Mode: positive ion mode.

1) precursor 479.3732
55.055:333[C4H7+] 69.071:605[C5H9+] 71.050:221[C4H7O+] 81.071:782[C6H9+] 83.086:373[C6H11+] 95.086:634[C7H11+] 97.102:281[C7H13+] 109.102:443[C8H13+] 111.117:237[C8H15+] 123.117:294[C9H15+] 125.060:872[C7H9O2+] 127.039:281[C6H7O3+] 137.060:999[C8H9O2+] 167.070:569[C9H11O3+]
Assignment: C29H51O5+; most likely C29H50O5 as [M+H]+. No structure assigned. (p = 0.79). Energy setting: 27.5.

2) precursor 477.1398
69.034:24 85.029:23 89.039:67[C7H5+] 97.029:73[C5H5O2+] 107.050:36 117.034:81[C8H5O+] 123.044:66[C7H7O2+] 135.044:188[C8H7O2+] 145.029:109[C9H5O2+] 153.055:27 163.039:999[C9H7O3+] 325.092:56[C15H17O8+]
Assignment: Ion formula C23H25O11+; adduct and structure open. Likely class: Cinnamic acids and derivatives. (p = 1.00). Energy setting: 27.5.

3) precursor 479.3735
55.055:306[C4H7+] 67.055:285[C5H7+] 69.071:693[C5H9+] 81.071:807[C6H9+] 83.086:420[C6H11+] 95.086:763[C7H11+] 97.102:430[C7H13+] 109.102:404[C8H13+] 111.118:352[C8H15+] 123.117:364[C9H15+] 125.060:890[C7H9O2+] 127.039:334[C6H7O3+] 137.060:999[C8H9O2+] 167.071:723[C9H11O3+]
Assignment: C29H51O5+; most likely C29H50O5 as [M+H]+. No structure assigned. (p = 0.79). Energy setting: 27.5.

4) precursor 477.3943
57.071:371[C4H9+] 69.071:300[C5H9+] 71.086:314[C5H11+] 81.071:213[C6H9+] 83.086:210[C6H11+] 85.102:167[C6H13+] 95.086:181[C7H11+] 109.065:151[C7H9O+] 125.060:243[C7H9O2+] 127.076:216[C7H11O2+] 139.076:853[C8H11O2+] 417.375:169[C28H49O2+] 445.368:999[C29H49O3+] 477.396:500[C30H53O4+ precursor]
Assignment: Ion formula C30H53O4+; adduct and structure open. (p = 0.98). Energy setting: 27.5.

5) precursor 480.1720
97.029:81[C5H5O2+] 121.029:122[C7H5O2+] 123.008:56 135.044:63[C8H7O2+] 149.024:286[C8H5O3+] 153.055:128[C8H9O3+] 163.039:132[C9H7O3+] 167.034:250[C8H7O4+] 181.050:999[C9H9O4+] 191.034:260[C10H7O4+] 209.045:286[C10H9O5+] 223.060:861[C11H11O5+] 265.071:162 283.082:100[C13H15O7+]
Assignment: C19H30NO13+; most likely C19H26O13 as [M+NH4]+. No structure assigned. (p = 0.94). Energy setting: 27.5.
Ranked candidates for C19H26O13 [M+NH4]+: 10% COC(=O)C1=COC(OC2OC(CO)C(O)C(O)C2O)C(=CCOC(C)=O)C1C(=O)OC; 4% COC(=O)C1=COC(OC2OC(CO)C(O)C(O)C2O)C(=CCOC(C)=O)C1CC(=O)O (in silico); 86% something else

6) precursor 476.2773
62.061:327[C2H8NO+] 67.055:270[C5H7+] 69.071:93[C5H9+] 79.055:181[C6H7+] 81.071:237[C6H9+] 91.055:92[C7H7+] 93.070:199[C7H9+] 95.086:213[C7H11+] 98.985:113[H4O4P+] 107.086:134[C8H11+] 109.102:87[C8H13+] 121.102:97[C9H13+] 304.264:133[C20H34NO+] 335.258:999[C21H35O3+]
Assignment: Level 3: LPE 18:3 | C23H42NO7P | [M+H]+. Energy setting: 27.5.

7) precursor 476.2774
55.055:76[C4H7+] 57.034:60[C3H5O+] 67.055:274[C5H7+] 69.071:69[C5H9+] 79.055:124[C6H7+] 81.071:223[C6H9+] 91.055:70[C7H7+] 93.071:153[C7H9+] 95.086:216[C7H11+] 105.070:41[C8H9+] 107.086:75[C8H11+] 109.102:68[C8H13+] 121.102:64[C9H13+] 335.258:999[C21H35O3+]
Assignment: Fragments are those of a lysophosphatidylethanolamine. Mass fits LPE 18:3, C23H42NO7P, as [M+H]+. Energy setting: 27.5.

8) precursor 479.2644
61.029:78[C2H5O2+] 69.034:228[C4H5O+] 71.050:91[C4H7O+] 81.034:82[C5H5O+] 85.029:373[C4H5O2+] 97.029:175[C5H5O2+] 99.044:84[C5H7O2+] 119.086:117[C9H11+] 127.039:102[C6H7O3+] 161.133:79[C12H17+] 185.133:97[C14H17+] 301.216:125[C20H29O2+] 317.211:999[C20H29O3+] 479.264:548[C26H39O8+ precursor]
Assignment: Ion formula C26H39O8+; adduct and structure open. (p = 0.99). Energy setting: 27.5.

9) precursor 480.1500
91.055:330[C7H7+] 119.049:160[C8H7O+] 137.060:318[C8H9O2+] 220.097:150[C12H14NO3+] 234.076:99[C12H12NO4+] 250.071:57[C12H12NO5+] 252.087:168[C12H14NO5+] 264.087:43[C13H14NO5+] 266.066:56[C12H12NO6+] 280.082:88[C13H14NO6+] 282.097:218[C13H16NO6+] 300.107:44 326.087:241[C14H16NO8+] 480.150:999[C22H26NO11+ precursor]
Assignment: Best ion formula, uncertain: C22H26NO11+. (p = 0.82). Energy setting: 27.5.

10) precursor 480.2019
53.039:40[C4H5+] 91.055:133[C7H7+] 93.070:170[C7H9+] 95.050:30 103.055:141[C8H7+] 121.065:999[C8H9O+] 146.060:42[C9H8NO+] 153.127:29 178.086:142[C10H12NO2+] 196.097:28 222.076:147[C11H12NO4+] 342.134:113[C19H20NO5+] 360.144:65 480.202:761[C27H30NO7+ precursor]
Assignment: C27H30NO7+; most likely C27H29NO7 as [M+H]+. No structure assigned. (p = 0.86). Energy setting: 27.5.

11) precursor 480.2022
91.055:98[C7H7+] 93.071:104[C7H9+] 103.055:77[C8H7+] 121.065:999[C8H9O+] 137.060:74[C8H9O2+] 164.071:61[C9H10NO2+] 166.050:76[C8H8NO3+] 180.065:56[C9H10NO3+] 284.128:45[C17H18NO3+] 286.108:229[C16H16NO4+] 300.123:205[C17H18NO4+] 328.118:278[C18H18NO5+] 406.165:97[C24H24NO5+] 448.176:56[C26H26NO6+]
Assignment: C27H30NO7+; most likely C27H29NO7 as [M+H]+. No structure assigned. (p = 0.99). Energy setting: 27.5.

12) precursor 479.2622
67.055:20 81.071:28[C6H9+] 95.086:31[C7H11+] 105.070:22 109.101:18 147.117:15 163.039:29[C9H7O3+] 165.091:18 177.056:19 185.042:50[C6H10NaO5+] 299.199:72[C18H28NaO2+] 317.209:615[C18H30NaO3+] 461.237:18 479.262:999[C24H40NaO8+ precursor]
Assignment: C24H40NaO8+; most likely C24H40O8 as [M+Na]+. No structure assigned. (p = 0.94). Energy setting: 27.5.

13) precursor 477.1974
163.039:94[C9H7O3+] 183.102:999[C10H15O3+]
Assignment: Ion formula C21H33O12+; adduct and structure open. (p = 0.95). Energy setting: 27.5.

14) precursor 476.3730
81.071:158[C6H9+] 93.070:192[C7H9+] 95.086:305[C7H11+] 107.086:254[C8H11+] 109.102:156[C8H13+] 119.086:265[C9H11+] 121.102:393[C9H13+] 133.101:210[C10H13+] 135.117:167[C10H15+] 233.153:188 251.164:211 423.326:540[C29H43O2+] 441.337:999[C29H45O3+] 459.346:158
Assignment: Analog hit: 12-Ketolithocholic acid | CC(CCC(=O)O)C1CCC2C3CCC4CC(O)CCC4(C)C3CC(=O)C12C | [M+NH4]+ | delta +68.0626 | +C5H8. Likely C29H46O4, observed as [M+NH4]+. Treat the relationship as a lead only. Energy setting: 27.5.

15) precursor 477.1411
69.034:25 89.039:59[C7H5+] 97.029:56[C5H5O2+] 107.050:39 117.034:78[C8H5O+] 123.044:77[C7H7O2+] 135.044:169[C8H7O2+] 137.060:23 145.029:113[C9H5O2+] 153.054:21 163.039:999[C9H7O3+] 325.093:47[C15H17O8+]
Assignment: Ion formula C23H25O11+; adduct and structure open. (p = 1.00). Energy setting: 27.5.

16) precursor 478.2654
69.034:335[C4H5O+] 79.055:185[C6H7+] 85.029:301[C4H5O2+] 87.045:205[C4H7O2+] 93.071:459[C7H9+] 97.029:311[C5H5O2+] 105.070:999[C8H9+] 107.086:534[C8H11+] 115.039:381[C5H7O3+] 121.065:504[C8H9O+] 121.101:225[C9H13+] 133.050:372[C5H9O4+] 149.133:405[C11H17+] 326.139:244
Assignment: Ion formula C22H40NO10+; adduct and structure open. (p = 0.98). Energy setting: 27.5.

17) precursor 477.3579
55.055:420[C4H7+] 67.055:264[C5H7+] 69.071:580[C5H9+] 81.071:999[C6H9+] 83.086:333[C6H11+] 93.071:302[C7H9+] 95.086:680[C7H11+] 109.102:436[C8H13+] 121.102:256[C9H13+] 127.039:358[C6H7O3+] 137.060:942[C8H9O2+] 183.066:336[C9H11O4+] 203.107:292[C13H15O2+] 459.347:379[C29H47O4+]
Assignment: Ion formula C29H49O5+; adduct and structure open. (p = 0.97). Energy setting: 27.5.

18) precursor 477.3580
55.055:325[C4H7+] 67.055:335[C5H7+] 69.071:621[C5H9+] 81.071:999[C6H9+] 83.086:387[C6H11+] 93.070:387[C7H9+] 95.086:775[C7H11+] 109.102:307[C8H13+] 121.102:242[C9H13+] 127.039:241[C6H7O3+] 137.060:691[C8H9O2+] 183.065:330[C9H11O4+] 235.096:372[C13H15O4+] 459.346:459
Assignment: Ion formula C29H49O5+; adduct and structure open. (p = 0.97). Energy setting: 27.5.

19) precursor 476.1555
91.055:138[C7H7+] 93.070:164[C7H9+] 103.055:157[C8H7+] 121.065:684[C8H9O+] 220.061:91[C11H10NO4+] 236.056:118[C11H10NO5+] 250.071:179[C12H12NO5+] 252.087:577[C12H14NO5+] 278.066:90[C13H12NO6+] 294.097:63[C14H16NO6+] 296.077:117[C13H14NO7+] 312.108:75[C14H18NO7+] 338.087:366[C15H16NO8+] 476.154:999[C23H26NO10+ precursor]
Assignment: Best ion formula, uncertain: C23H26NO10+. (p = 0.87). Energy setting: 27.5.

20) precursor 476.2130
57.034:505[C3H5O+] 69.034:464[C4H5O+] 73.029:999[C3H5O2+] 85.029:684[C4H5O2+] 97.029:757[C5H5O2+] 115.039:724[C5H7O3+] 124.052:187[C7H8O2+•] 127.039:197[C6H7O3+] 133.050:335[C5H9O4+] 137.060:317[C8H9O2+] 145.050:269[C6H9O4+] 165.091:911[C10H13O2+] 238.071:566[C11H12NO5+] 280.082:349
Assignment: Ion formula C21H34NO11+; adduct and structure open. Likely class: Organooxygen compounds. (p = 1.00). Energy setting: 27.5.

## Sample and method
Study organism: Osmanthus fragrans
Mass spectrometer: Q Exactive
Project: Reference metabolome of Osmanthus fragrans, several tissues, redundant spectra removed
